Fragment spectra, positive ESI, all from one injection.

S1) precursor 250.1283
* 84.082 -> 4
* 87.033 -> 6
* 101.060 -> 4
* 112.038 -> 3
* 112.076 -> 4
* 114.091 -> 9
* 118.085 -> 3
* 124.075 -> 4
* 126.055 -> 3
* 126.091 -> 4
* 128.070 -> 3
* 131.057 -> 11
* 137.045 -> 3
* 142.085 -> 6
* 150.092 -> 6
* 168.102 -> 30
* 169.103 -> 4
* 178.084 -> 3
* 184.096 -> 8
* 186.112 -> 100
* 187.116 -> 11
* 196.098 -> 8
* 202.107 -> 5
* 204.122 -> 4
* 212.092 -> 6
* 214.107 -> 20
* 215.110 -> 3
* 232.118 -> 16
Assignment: C10H20NO6+; most likely C10H19NO6 as [M+H]+. No structure assigned. Class: Carboxylic acids and derivatives. Confidence 0.98. Retention time: 0.3 min.
Peaks: 232.118 C10H18NO5+ (loss of H2O) | 214.107 C10H16NO4+ (loss of 2 H2O) | 202.107 C9H16NO4+ (loss of CH4O2) | 196.098 C10H14NO3+ (loss of 3 H2O) | 186.112 C9H16NO3+ (loss of CH2O2 + H2O) | 184.096 C9H14NO3+ (loss of CH6O3) | 168.102 C9H14NO2+ (loss of CH6O4) | 150.092 C9H12NO+ (loss of CH8O5) | 126.091 C7H12NO+ (loss of C3H8O5) | 114.091 C6H12NO+ (loss of C4H8O5) | 101.060 C5H9O2+ (loss of C5H11NO4)
Structure candidates for C10H19NO6 [M+H]+, most likely first: 0.30 CC(C)C(NCC(=O)C(O)C(O)CO)C(=O)O | 0.08 O=C(O)CCCCNCC1(O)OCC(O)C1O | 0.62 other

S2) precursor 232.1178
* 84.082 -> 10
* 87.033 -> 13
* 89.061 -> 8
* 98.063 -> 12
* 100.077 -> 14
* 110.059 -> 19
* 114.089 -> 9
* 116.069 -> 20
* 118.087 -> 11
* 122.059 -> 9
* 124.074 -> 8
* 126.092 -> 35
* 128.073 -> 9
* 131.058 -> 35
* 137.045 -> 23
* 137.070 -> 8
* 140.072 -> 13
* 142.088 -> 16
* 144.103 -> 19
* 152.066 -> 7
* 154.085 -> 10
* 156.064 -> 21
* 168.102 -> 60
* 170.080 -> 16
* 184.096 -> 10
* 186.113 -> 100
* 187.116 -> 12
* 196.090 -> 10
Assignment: The ion is C10H18NO5+. Class: Carboxylic acids and derivatives. Confidence 1.00. Retention time: 0.3 min.
Peaks: 186.113 C9H16NO3+ (loss of CH2O2) | 170.080 C8H12NO3+ (loss of C2H6O2) | 168.102 C9H14NO2+ (loss of CH2O2 + H2O) | 154.085 C8H12NO2+ (loss of C2H6O3) | 137.045 C4H9O5+ (loss of C6H9N) | 126.092 C7H12NO+ (loss of C3H6O4) | 118.087 C5H12NO2+ (loss of C5H6O3) | 84.082 C5H10N+ (loss of C5H8O5)

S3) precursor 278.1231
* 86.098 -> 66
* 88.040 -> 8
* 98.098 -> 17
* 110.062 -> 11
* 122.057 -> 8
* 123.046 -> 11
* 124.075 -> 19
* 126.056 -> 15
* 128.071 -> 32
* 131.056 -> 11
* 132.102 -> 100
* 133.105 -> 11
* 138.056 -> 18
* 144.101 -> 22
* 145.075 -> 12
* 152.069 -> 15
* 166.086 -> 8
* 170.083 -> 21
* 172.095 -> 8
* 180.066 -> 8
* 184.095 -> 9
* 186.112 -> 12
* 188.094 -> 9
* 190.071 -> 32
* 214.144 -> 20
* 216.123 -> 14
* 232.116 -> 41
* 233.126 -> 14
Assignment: The ion is C11H20NO7+. Class: Carboxylic acids and derivatives. Confidence 0.95. Retention time: 0.4 min.
Peaks: 216.123 C10H18NO4+ (loss of CH2O3) | 190.071 C7H12NO5+ (loss of C4H8O2) | 186.112 C9H16NO3+ (loss of C2H4O4) | 180.066 C9H10NO3+ (loss of C2H10O4) | 166.086 C9H12NO2+ (loss of C2H8O5) | 144.101 C7H14NO2+ (loss of C4H6O5) | 138.056 C7H8NO2+ (loss of C4H12O5) | 132.102 C6H14NO2+ (loss of C5H6O5) | 128.071 C6H10NO2+ (loss of C5H10O5) | 126.056 C6H8NO2+ (loss of C5H12O5) | 124.075 C7H10NO+ (loss of C4H10O6)

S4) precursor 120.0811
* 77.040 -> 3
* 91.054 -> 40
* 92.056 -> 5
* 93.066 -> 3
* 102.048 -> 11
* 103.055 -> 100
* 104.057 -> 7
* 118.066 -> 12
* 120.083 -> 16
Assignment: The ion is C8H10N+. Confidence 1.00. Retention time: 0.4 min.
Peaks: 103.055 C8H7+ (loss of NH3) | 91.054 C7H7+ (loss of CH3N)

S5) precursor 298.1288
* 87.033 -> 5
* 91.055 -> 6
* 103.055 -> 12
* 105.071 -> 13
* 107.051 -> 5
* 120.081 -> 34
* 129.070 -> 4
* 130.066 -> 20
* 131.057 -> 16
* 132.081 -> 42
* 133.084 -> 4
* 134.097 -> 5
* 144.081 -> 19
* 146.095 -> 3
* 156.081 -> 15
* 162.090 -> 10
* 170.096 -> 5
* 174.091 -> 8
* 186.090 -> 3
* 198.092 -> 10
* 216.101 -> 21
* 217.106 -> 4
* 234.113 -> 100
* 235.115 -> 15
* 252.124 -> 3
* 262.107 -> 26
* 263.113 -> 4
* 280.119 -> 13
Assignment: C14H20NO6+; most likely C14H19NO6 as [M+H]+. No structure assigned. Class: Carboxylic acids and derivatives. Confidence 0.99. Retention time: 0.5 min.
Peaks: 280.119 C14H18NO5+ (loss of H2O) | 262.107 C14H16NO4+ (loss of 2 H2O) | 234.113 C13H16NO3+ (loss of CH2O2 + H2O) | 216.101 C13H14NO2+ (loss of CH6O4) | 198.092 C13H12NO+ (loss of CH8O5) | 174.091 C11H12NO+ (loss of C3H8O5) | 170.096 C12H12N+ (loss of C2H8O6) | 156.081 C11H10N+ (loss of C3H10O6) | 144.081 C10H10N+ (loss of C4H10O6) | 134.097 C9H12N+ (loss of C5H8O6) | 132.081 C9H10N+ (loss of C5H10O6) | 130.066 C9H8N+ (loss of C5H12O6) | 120.081 C8H10N+ (loss of C6H10O6) | 105.071 C8H9+ (loss of C6H11NO6) | 103.055 C8H7+ (loss of C6H13NO6) | 91.055 C7H7+
Structure candidates for C14H19NO6 [M+H]+, most likely first: 0.28 O=C(O)C(Cc1ccccc1)NCC1(O)OCC(O)C1O | 0.05 O=CC(NC(Cc1ccccc1)C(=O)O)C(O)C(O)CO (in silico) | 0.03 O=C(O)C(Cc1ccccc1)N=CC(O)C(O)C(O)CO (in silico) | 0.64 other

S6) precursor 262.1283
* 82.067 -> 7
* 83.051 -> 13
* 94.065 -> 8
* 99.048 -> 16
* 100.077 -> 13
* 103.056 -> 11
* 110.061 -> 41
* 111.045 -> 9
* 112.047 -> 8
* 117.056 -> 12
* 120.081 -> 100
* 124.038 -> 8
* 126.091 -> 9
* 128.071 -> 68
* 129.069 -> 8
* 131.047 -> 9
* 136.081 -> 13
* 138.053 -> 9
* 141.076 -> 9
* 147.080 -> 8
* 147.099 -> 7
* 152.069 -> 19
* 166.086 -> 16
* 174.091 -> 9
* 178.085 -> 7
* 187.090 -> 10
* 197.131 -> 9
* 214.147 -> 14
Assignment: The ion is C11H20NO6+. Confidence 0.94. Retention time: 0.5 min.
Peaks: 166.086 C9H12NO2+ (loss of C2H8O4) | 147.080 C10H11O+ (loss of CH9NO5) | 129.069 C10H9+ (loss of CH11NO6) | 128.071 C6H10NO2+ (loss of C5H10O4) | 126.091 C7H12NO+ (loss of C4H8O5) | 124.038 C6H6NO2+ (loss of C5H14O4) | 120.081 C8H10N+ (loss of C3H10O6) | 110.061 C6H8NO+ (loss of C5H12O5) | 94.065 C6H8N+ (loss of C5H12O6)
Structure candidates, most likely first: 0.05 COC1OC(C)C(OC(C)=O)C(NC(C)=O)C1O as [M+H]+ | 0.05 COC1OC(C)C(NC(=O)C(O)CCO)C(O)C1O as [M+H-H2O]+ | 0.04 CCOCC12COC(O1)C(NC(C)=O)C(O)C2O as [M+H]+ | 0.86 other

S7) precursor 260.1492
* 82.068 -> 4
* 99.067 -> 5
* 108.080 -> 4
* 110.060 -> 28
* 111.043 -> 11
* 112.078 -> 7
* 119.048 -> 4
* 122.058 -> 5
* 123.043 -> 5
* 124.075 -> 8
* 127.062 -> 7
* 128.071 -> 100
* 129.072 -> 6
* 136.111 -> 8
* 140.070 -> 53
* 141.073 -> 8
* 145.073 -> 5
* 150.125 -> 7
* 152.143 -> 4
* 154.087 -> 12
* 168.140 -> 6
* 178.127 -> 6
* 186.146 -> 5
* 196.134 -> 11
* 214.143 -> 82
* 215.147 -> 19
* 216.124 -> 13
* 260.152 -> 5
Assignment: C12H22NO5+; most likely C12H21NO5 as [M+H]+. No structure assigned. Class: Carboxylic acids and derivatives. Confidence 0.95. Retention time: 0.6 min.
Peaks: 260.152 C12H22NO5+ precursor | 216.124 C10H18NO4+ (loss of C2H4O) | 214.143 C11H20NO3+ (loss of CH2O2) | 154.087 C8H12NO2+ (loss of C4H10O3) | 152.143 C10H18N+ (loss of C2H4O5) | 140.070 C7H10NO2+ (loss of C5H12O3) | 128.071 C6H10NO2+ (loss of C6H12O3) | 124.075 C7H10NO+ (loss of C5H12O4) | 123.043 C7H7O2+ (loss of C5H15NO3) | 110.060 C6H8NO+ (loss of C6H14O4)
Structure candidates for C12H21NO5 [M+H]+, most likely first: 0.17 CC(=O)C(CCC(=O)O)NC(CC(C)C)C(=O)O (in silico) | 0.83 other

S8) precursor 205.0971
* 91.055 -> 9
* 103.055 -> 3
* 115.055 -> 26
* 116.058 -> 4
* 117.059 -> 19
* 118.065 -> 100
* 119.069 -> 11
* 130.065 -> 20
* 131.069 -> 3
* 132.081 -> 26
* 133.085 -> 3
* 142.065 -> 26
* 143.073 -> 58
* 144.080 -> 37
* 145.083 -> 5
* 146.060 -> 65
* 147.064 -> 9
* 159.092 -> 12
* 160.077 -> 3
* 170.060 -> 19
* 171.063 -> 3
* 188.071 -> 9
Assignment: [M+H]+ of Tryptophan (C11H12N2O2); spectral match. NC(Cc1c[nH]c2ccccc12)C(=O)O. Retention time: 0.8 min.
Peaks: 188.071 C11H10NO2+ (loss of NH3) | 170.060 C11H8NO+ (loss of H2O + NH3) | 159.092 C10H11N2+ tryptophan immonium | 146.060 C9H8NO+ (loss of C2H5NO) | 144.080 C10H10N+ (loss of CH3NO2) | 143.073 C10H9N+• | 142.065 C10H8N+ (loss of CH5NO2) | 132.081 C9H10N+ (loss of C2H3NO2) | 130.065 C9H8N+ indolylmethyl (quinolinium) | 118.065 C8H8N+ (loss of C3H5NO2) | 115.055 C9H7+ (loss of C2H6N2O2)

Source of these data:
Organism: Mus musculus
Instrument: impact
Study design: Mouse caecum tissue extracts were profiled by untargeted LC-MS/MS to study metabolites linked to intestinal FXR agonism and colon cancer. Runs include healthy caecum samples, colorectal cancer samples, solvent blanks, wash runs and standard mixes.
Material: caecum tissue
Method: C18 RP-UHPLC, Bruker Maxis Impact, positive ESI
Health: healthy
Extract: methanol-water (1:1)
Title: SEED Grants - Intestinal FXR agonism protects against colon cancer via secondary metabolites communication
Tags: SEED Grants, Mouse, GNPS, Metabolomics
